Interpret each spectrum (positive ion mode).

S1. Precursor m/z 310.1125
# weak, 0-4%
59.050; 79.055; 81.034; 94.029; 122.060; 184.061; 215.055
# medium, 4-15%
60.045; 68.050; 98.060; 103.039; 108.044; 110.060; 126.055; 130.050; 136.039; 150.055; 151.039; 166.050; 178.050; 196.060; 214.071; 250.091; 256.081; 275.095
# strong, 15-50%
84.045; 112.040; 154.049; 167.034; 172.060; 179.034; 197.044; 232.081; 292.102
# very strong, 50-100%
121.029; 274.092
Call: [M+H]+, C11H19NO9, C1(C(O)C(O)CO)OC(O)(C(=O)O)CC(O)C1NC(C)=O, N-acetylneuraminate [level 2] Ambiguous: Aceneuramic acid (CC(=O)NC(C(O)CC(=O)C(=O)O)C(O)C(O)C(O)CO) fits too. Belongs to Organic oxygen compounds > Organooxygen compounds. It comes off at 666 s.
Assigned peaks: 60.045: C2H6NO+; 68.050: C4H6N+; 81.034: C5H5O+; 84.045: C4H6NO+; 94.029: C5H4NO+; 103.039: C4H7O3+; 108.044: C6H6NO+; 110.060: C6H8NO+; 112.040: C5H6NO2+; 121.029: C7H5O2+; 122.060: C7H8NO+; 126.055: C6H8NO2+; 130.050: C5H8NO3+; 136.039: C7H6NO2+; 150.055: C8H8NO2+; 151.039: C8H7O3+; 154.049: C7H8NO3+; 166.050: C8H8NO3+; 167.034: C8H7O4+; 172.060: C7H10NO4+; 178.050: C9H8NO3+; 179.034: C9H7O4+; 184.061: C8H10NO4+; 196.060: C9H10NO4+; 197.044: C9H9O5+; 214.071: C9H12NO5+; 215.055: C9H11O6+; 232.081: C9H14NO6+; 250.091: C9H16NO7+; 256.081: C11H14NO6+; 274.092: C11H16NO7+; 292.102: C11H18NO8+

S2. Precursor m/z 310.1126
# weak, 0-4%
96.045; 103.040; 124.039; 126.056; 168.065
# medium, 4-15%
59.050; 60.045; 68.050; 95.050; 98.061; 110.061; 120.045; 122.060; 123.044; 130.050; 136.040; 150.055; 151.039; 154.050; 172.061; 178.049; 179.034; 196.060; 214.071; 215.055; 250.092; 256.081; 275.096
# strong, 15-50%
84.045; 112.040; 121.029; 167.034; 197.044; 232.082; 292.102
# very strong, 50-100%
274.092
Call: Level 2: N-acetylneuraminate | C11H19NO9 | [M+H]+ | C(=O)(O)C1(O)CC(O)C(NC(C)=O)C(C(O)C(O)CO)O1 Ambiguous: Aceneuramic acid (CC(=O)NC(C(O)CC(=O)C(=O)O)C(O)C(O)C(O)CO) fits too. Compound class: Organic oxygen compounds > Organooxygen compounds. It comes off at 656 s.
Assigned peaks: 60.045: C2H6NO+; 68.050: C4H6N+; 84.045: C4H6NO+; 95.050: C6H7O+; 96.045: C5H6NO+; 103.040: C4H7O3+; 110.061: C6H8NO+; 112.040: C5H6NO2+; 120.045: C7H6NO+; 121.029: C7H5O2+; 122.060: C7H8NO+; 123.044: C7H7O2+; 124.039: C6H6NO2+; 126.056: C6H8NO2+; 130.050: C5H8NO3+; 136.040: C7H6NO2+; 150.055: C8H8NO2+; 151.039: C8H7O3+; 154.050: C7H8NO3+; 167.034: C8H7O4+; 168.065: C8H10NO3+; 172.061: C7H10NO4+; 178.049: C9H8NO3+; 179.034: C9H7O4+; 196.060: C9H10NO4+; 197.044: C9H9O5+; 214.071: C9H12NO5+; 215.055: C9H11O6+; 232.082: C9H14NO6+; 250.092: C9H16NO7+; 256.081: C11H14NO6+; 274.092: C11H16NO7+; 292.102: C11H18NO8+

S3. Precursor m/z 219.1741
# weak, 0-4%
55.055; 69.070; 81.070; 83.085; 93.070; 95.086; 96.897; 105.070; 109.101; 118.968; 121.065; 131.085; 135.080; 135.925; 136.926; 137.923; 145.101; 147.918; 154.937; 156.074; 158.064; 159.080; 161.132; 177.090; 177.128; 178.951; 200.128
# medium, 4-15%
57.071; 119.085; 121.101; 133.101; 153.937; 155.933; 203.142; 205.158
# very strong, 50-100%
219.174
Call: Ion formula C15H23O+; adduct and structure open. Estimated probability 1.00. It comes off at 674 s.
Structure candidates for C15H24O2 [M+H-H2O]+, most likely first: 0.48 3,5-Di-tert-butyl-4-hydroxybenzyl alcohol, CC(C)(C)c1cc(CO)cc(C(C)(C)C)c1O; 0.18 2,6-di-tert-butyl-4-methoxyphenol, COc1cc(C(C)(C)C)c(O)c(C(C)(C)C)c1; 0.34 none of these
Assigned peaks: 55.055: C4H7+; 57.071: C4H9+; 69.070: C5H9+; 81.070: C6H9+; 83.085: C6H11+; 93.070: C7H9+; 95.086: C7H11+; 105.070: C8H9+; 109.101: C8H13+; 119.085: C9H11+; 121.065: C8H9O+; 121.101: C9H13+; 131.085: C10H11+; 133.101: C10H13+; 135.080: C9H11O+; 145.101: C11H13+; 161.132: C12H17+; 177.128: C12H17O+; 203.142: C14H19O+; 205.158: C14H21O+; 219.174: precursor

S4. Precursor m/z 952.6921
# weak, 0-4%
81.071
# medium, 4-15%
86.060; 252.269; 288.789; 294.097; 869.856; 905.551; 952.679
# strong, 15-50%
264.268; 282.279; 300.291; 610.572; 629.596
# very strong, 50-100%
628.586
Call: [M+H]+ of Hex2Cer 38:0;O4, C50H97NO15. Estimated probability 0.98. It comes off at 656 s.
Assigned peaks: 86.060: C4H8NO+; 252.269: C17H34N+; 264.268: C18H34N+; 282.279: C18H36NO+; 294.097: C14H16NO6+; 300.291: C18H38NO2+; 628.586: C38H78NO5+

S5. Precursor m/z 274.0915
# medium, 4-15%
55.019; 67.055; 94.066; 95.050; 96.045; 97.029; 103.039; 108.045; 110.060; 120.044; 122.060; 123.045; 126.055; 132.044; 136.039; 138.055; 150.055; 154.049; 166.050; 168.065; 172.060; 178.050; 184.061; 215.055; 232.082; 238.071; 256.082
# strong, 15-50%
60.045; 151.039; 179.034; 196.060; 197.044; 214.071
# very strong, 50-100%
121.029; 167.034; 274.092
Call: Ion formula C11H16NO7+; adduct and structure open. Likely class: Organooxygen compounds. Estimated probability 1.00. It comes off at 665 s.
Assigned peaks: 55.019: C3H3O+; 60.045: C2H6NO+; 67.055: C5H7+; 94.066: C6H8N+; 95.050: C6H7O+; 96.045: C5H6NO+; 97.029: C5H5O2+; 103.039: C4H7O3+; 108.045: C6H6NO+; 110.060: C6H8NO+; 120.044: C7H6NO+; 121.029: C7H5O2+; 122.060: C7H8NO+; 123.045: C7H7O2+; 126.055: C6H8NO2+; 132.044: C8H6NO+; 136.039: C7H6NO2+; 138.055: C7H8NO2+; 150.055: C8H8NO2+; 151.039: C8H7O3+; 154.049: C7H8NO3+; 166.050: C8H8NO3+; 167.034: C8H7O4+; 168.065: C8H10NO3+; 172.060: C7H10NO4+; 178.050: C9H8NO3+; 179.034: C9H7O4+; 184.061: C8H10NO4+; 196.060: C9H10NO4+; 197.044: C9H9O5+; 214.071: C9H12NO5+; 215.055: C9H11O6+; 232.082: C9H14NO6+; 238.071: C11H12NO5+; 256.082: C11H14NO6+; 274.092: precursor

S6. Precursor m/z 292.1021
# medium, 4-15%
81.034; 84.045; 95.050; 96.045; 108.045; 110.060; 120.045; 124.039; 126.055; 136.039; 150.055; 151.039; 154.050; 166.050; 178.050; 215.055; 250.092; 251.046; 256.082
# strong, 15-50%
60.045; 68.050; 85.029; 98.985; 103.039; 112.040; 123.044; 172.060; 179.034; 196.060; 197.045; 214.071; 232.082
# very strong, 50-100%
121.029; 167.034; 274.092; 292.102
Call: Level 2: N-acetylneuraminate | C11H19NO9 | [M+H-H2O]+ | CC(=O)NC1C(O)CC(O)(C(=O)O)OC1C(O)C(O)CO Stereochemistry is not determined. Compound class: Organooxygen compounds. It comes off at 661 s.
Assigned peaks: 60.045: C2H6NO+; 68.050: C4H6N+; 81.034: C5H5O+; 84.045: C4H6NO+; 85.029: C4H5O2+; 103.039: C4H7O3+; 108.045: C6H6NO+; 110.060: C6H8NO+; 112.040: C5H6NO2+; 121.029: C7H5O2+; 123.044: C7H7O2+; 124.039: C6H6NO2+; 126.055: C6H8NO2+; 136.039: C7H6NO2+; 150.055: C8H8NO2+; 151.039: C8H7O3+; 154.050: C7H8NO3+; 166.050: C8H8NO3+; 167.034: C8H7O4+; 172.060: C7H10NO4+; 178.050: C9H8NO3+; 179.034: C9H7O4+; 196.060: C9H10NO4+; 197.045: C9H9O5+; 214.071: C9H12NO5+; 215.055: C9H11O6+; 232.082: C9H14NO6+; 250.092: C9H16NO7+; 256.082: C11H14NO6+; 274.092: C11H16NO7+; 292.102: precursor

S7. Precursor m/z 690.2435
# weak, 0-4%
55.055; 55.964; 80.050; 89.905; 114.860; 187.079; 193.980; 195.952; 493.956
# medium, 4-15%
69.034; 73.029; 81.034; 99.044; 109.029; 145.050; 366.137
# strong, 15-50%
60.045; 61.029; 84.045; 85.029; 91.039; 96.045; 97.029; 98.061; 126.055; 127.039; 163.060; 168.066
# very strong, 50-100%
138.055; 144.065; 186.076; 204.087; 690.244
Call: Ion formula C26H44NO20+; adduct and structure open. Likely class: Organooxygen compounds. Estimated probability 1.00. It comes off at 667 s.
Assigned peaks: 60.045: C2H6NO+; 61.029: C2H5O2+; 69.034: C4H5O+; 73.029: C3H5O2+; 81.034: C5H5O+; 84.045: C4H6NO+; 85.029: C4H5O2+; 91.039: C3H7O3+; 96.045: C5H6NO+; 97.029: C5H5O2+; 98.061: C5H8NO+; 99.044: C5H7O2+; 109.029: C6H5O2+; 126.055: C6H8NO2+; 127.039: C6H7O3+; 138.055: C7H8NO2+; 144.065: C6H10NO3+; 145.050: C6H9O4+; 163.060: C6H11O5+; 168.066: C8H10NO3+; 186.076: C8H12NO4+; 204.087: C8H14NO5+; 690.244: precursor

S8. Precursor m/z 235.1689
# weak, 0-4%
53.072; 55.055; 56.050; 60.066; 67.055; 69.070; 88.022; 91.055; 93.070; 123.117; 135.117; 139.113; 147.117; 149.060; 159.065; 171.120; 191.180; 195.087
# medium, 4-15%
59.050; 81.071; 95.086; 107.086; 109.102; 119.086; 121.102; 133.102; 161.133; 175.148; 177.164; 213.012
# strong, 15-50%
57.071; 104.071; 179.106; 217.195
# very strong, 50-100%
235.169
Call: Likely formula C15H22O2 ([M+H]+, ion C15H23O2+). Estimated probability 0.94. It comes off at 669 s.
Structure candidates for C15H22O2 [M+H]+, most likely first: 0.21 3,5-Ditert-butyl-4-hydroxybenzaldehyde, CC(C)(C)c1cc(C=O)cc(C(C)(C)C)c1O; 0.13 3,5-Di-tert-butylsalicylaldehyde, CC(C)(C)c1cc(C=O)c(O)c(C(C)(C)C)c1; 0.04 3,5-Di-tert-butylbenzoic acid, CC(C)(C)c1cc(C(=O)O)cc(C(C)(C)C)c1; 0.62 none of these
Assigned peaks: 55.055: C4H7+; 57.071: C4H9+; 59.050: C3H7O+; 67.055: C5H7+; 69.070: C5H9+; 81.071: C6H9+; 91.055: C7H7+; 93.070: C7H9+; 95.086: C7H11+; 107.086: C8H11+; 109.102: C8H13+; 119.086: C9H11+; 121.102: C9H13+; 123.117: C9H15+; 133.102: C10H13+; 135.117: C10H15+; 147.117: C11H15+; 149.060: C9H9O2+; 161.133: C12H17+; 175.148: C13H19+; 177.164: C13H21+; 179.106: C11H15O2+; 191.180: C14H23+; 235.169: precursor

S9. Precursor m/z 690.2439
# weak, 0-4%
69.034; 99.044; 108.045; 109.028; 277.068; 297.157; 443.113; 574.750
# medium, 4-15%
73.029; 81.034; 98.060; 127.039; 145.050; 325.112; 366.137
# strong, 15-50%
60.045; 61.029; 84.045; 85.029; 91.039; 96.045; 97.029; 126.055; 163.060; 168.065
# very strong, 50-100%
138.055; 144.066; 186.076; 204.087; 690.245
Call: Ion formula C26H44NO20+; adduct and structure open. Likely class: Organooxygen compounds. Estimated probability 1.00. It comes off at 654 s.
Assigned peaks: 60.045: C2H6NO+; 61.029: C2H5O2+; 73.029: C3H5O2+; 81.034: C5H5O+; 84.045: C4H6NO+; 85.029: C4H5O2+; 91.039: C3H7O3+; 96.045: C5H6NO+; 97.029: C5H5O2+; 98.060: C5H8NO+; 126.055: C6H8NO2+; 127.039: C6H7O3+; 138.055: C7H8NO2+; 144.066: C6H10NO3+; 145.050: C6H9O4+; 163.060: C6H11O5+; 168.065: C8H10NO3+; 186.076: C8H12NO4+; 204.087: C8H14NO5+; 325.112: C12H21O10+; 690.245: precursor

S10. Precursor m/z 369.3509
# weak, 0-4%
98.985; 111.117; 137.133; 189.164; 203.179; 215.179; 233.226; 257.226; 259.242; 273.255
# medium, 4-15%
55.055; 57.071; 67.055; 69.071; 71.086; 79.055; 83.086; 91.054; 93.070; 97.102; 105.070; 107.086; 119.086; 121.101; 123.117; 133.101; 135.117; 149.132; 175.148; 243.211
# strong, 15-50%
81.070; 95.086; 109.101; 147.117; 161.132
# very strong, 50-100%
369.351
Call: Ion formula C27H45+; adduct and structure open. Likely class: Steroids and steroid derivatives. Estimated probability 1.00. It comes off at 676 s.
Structure candidates, most likely first: 0.18 Cholestan-3-One, CC(C)CCCC(C)C1CCC2C3CCC4CC(=O)CCC4(C)C3CCC12C as [M+H-H2O]+; 0.07 5-beta-cholestan-3-beta,6-beta-diol, CC(C)CCCC(C)C1CCC2C3CC(O)C4CC(O)CCC4(C)C3CCC12C as [M+H-2H2O]+; 0.06 5beta-cholestane-3alpha,7alpha-diol, CC(C)CCCC(C)C1CCC2C3C(O)CC4CC(O)CCC4(C)C3CCC12C as [M+H-2H2O]+; 0.06 5alpha-Hydroxycholesterol, CC(C)CCCC(C)C1CCC2C3CCC4(O)CC(O)CCC4(C)C3CCC12C as [M+H-2H2O]+; 0.05 CC(C)CCCC(C)C1CCC2C3CCC4CC(O)CC(O)C4(C)C3CCC12C as [M+H-2H2O]+; 0.58 none of these
Assigned peaks: 55.055: C4H7+; 57.071: C4H9+; 67.055: C5H7+; 69.071: C5H9+; 71.086: C5H11+; 79.055: C6H7+; 81.070: C6H9+; 83.086: C6H11+; 91.054: C7H7+; 93.070: C7H9+; 95.086: C7H11+; 97.102: C7H13+; 105.070: C8H9+; 107.086: C8H11+; 109.101: C8H13+; 111.117: C8H15+; 119.086: C9H11+; 121.101: C9H13+; 123.117: C9H15+; 133.101: C10H13+; 135.117: C10H15+; 137.133: C10H17+; 147.117: C11H15+; 149.132: C11H17+; 161.132: C12H17+; 175.148: C13H19+; 189.164: C14H21+; 203.179: C15H23+; 215.179: C16H23+; 233.226: C17H29+; 243.211: C18H27+; 257.226: C19H29+; 259.242: C19H31+; 369.351: precursor

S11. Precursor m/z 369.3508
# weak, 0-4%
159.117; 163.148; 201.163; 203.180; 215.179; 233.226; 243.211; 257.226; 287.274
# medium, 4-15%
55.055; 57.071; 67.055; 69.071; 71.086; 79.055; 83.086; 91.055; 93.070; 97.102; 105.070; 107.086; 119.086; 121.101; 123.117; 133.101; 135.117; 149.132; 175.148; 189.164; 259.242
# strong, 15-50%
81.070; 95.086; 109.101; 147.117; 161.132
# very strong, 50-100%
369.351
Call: Ion formula C27H45+; adduct and structure open. Likely class: Steroids and steroid derivatives. Estimated probability 1.00. It comes off at 665 s.
Assigned peaks: 55.055: C4H7+; 57.071: C4H9+; 67.055: C5H7+; 69.071: C5H9+; 71.086: C5H11+; 79.055: C6H7+; 81.070: C6H9+; 83.086: C6H11+; 91.055: C7H7+; 93.070: C7H9+; 95.086: C7H11+; 97.102: C7H13+; 105.070: C8H9+; 107.086: C8H11+; 109.101: C8H13+; 119.086: C9H11+; 121.101: C9H13+; 123.117: C9H15+; 133.101: C10H13+; 135.117: C10H15+; 147.117: C11H15+; 149.132: C11H17+; 159.117: C12H15+; 161.132: C12H17+; 163.148: C12H19+; 175.148: C13H19+; 189.164: C14H21+; 201.163: C15H21+; 203.180: C15H23+; 215.179: C16H23+; 233.226: C17H29+; 243.211: C18H27+; 257.226: C19H29+; 259.242: C19H31+; 287.274: C21H35+; 369.351: precursor

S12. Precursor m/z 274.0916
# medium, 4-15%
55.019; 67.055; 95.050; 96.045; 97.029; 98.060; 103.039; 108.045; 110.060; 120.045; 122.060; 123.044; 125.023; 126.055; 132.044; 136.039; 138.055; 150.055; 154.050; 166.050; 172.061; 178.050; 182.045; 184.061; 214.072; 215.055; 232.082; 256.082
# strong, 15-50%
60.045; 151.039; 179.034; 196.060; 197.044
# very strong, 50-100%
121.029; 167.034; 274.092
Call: Ion formula C11H16NO7+; adduct and structure open. Likely class: Organooxygen compounds. Estimated probability 1.00. It comes off at 676 s.
Assigned peaks: 55.019: C3H3O+; 60.045: C2H6NO+; 67.055: C5H7+; 95.050: C6H7O+; 96.045: C5H6NO+; 97.029: C5H5O2+; 98.060: C5H8NO+; 103.039: C4H7O3+; 108.045: C6H6NO+; 110.060: C6H8NO+; 120.045: C7H6NO+; 121.029: C7H5O2+; 122.060: C7H8NO+; 123.044: C7H7O2+; 125.023: C6H5O3+; 126.055: C6H8NO2+; 132.044: C8H6NO+; 136.039: C7H6NO2+; 138.055: C7H8NO2+; 150.055: C8H8NO2+; 151.039: C8H7O3+; 154.050: C7H8NO3+; 166.050: C8H8NO3+; 167.034: C8H7O4+; 172.061: C7H10NO4+; 178.050: C9H8NO3+; 179.034: C9H7O4+; 182.045: C8H8NO4+; 184.061: C8H10NO4+; 196.060: C9H10NO4+; 197.044: C9H9O5+; 214.072: C9H12NO5+; 215.055: C9H11O6+; 232.082: C9H14NO6+; 256.082: C11H14NO6+; 274.092: precursor

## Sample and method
Study design: Arabidopsis Col-0 plants were locally inoculated with avirulent or virulent Pseudomonas syringae, or MgCl2 as control, to induce systemic acquired resistance. Metabolomics of local infected leaves and uninfected distal leaves was compared.
Run type: blank
Data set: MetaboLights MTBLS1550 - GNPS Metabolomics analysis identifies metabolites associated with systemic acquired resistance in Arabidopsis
Keywords: GNPS Metabolomics MetaboLights
